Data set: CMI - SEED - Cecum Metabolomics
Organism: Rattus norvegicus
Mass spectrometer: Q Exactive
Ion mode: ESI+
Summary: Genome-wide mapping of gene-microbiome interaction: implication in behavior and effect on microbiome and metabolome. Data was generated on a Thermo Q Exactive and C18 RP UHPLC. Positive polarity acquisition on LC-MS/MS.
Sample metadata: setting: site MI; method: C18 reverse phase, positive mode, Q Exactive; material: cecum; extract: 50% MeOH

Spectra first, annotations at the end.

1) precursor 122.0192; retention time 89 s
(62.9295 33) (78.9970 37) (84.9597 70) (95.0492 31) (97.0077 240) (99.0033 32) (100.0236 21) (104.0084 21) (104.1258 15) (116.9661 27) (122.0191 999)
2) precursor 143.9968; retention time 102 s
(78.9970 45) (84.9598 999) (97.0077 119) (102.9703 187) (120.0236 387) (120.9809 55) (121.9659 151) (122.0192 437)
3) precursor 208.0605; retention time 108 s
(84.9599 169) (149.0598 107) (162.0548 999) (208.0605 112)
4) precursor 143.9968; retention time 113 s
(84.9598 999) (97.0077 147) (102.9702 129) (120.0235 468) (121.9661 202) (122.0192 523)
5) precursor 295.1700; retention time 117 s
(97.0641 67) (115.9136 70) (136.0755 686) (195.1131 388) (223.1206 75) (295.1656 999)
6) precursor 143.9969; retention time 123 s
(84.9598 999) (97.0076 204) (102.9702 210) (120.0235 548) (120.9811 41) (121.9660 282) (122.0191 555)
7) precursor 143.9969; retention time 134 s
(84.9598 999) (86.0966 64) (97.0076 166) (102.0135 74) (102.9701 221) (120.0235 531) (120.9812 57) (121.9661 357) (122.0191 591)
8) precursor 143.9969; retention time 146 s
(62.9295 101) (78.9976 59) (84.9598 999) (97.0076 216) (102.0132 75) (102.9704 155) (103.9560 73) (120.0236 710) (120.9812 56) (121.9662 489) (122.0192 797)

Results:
1 (122.0192): Unassigned.
2 (143.9968): No annotation.
3 (208.0605): Likely formula C10H9NO4 ([M+H]+, ion C10H10NO4+). (p = 0.92).
Assigned peaks: 208.0605 = precursor; 162.0548 = C9H8NO2+; 149.0598 = C9H9O2+
4 (143.9968): Unassigned.
5 (295.1700): Not annotated.
6 (143.9969): No annotation.
7 (143.9969): No annotation.
8 (143.9969): Unassigned.
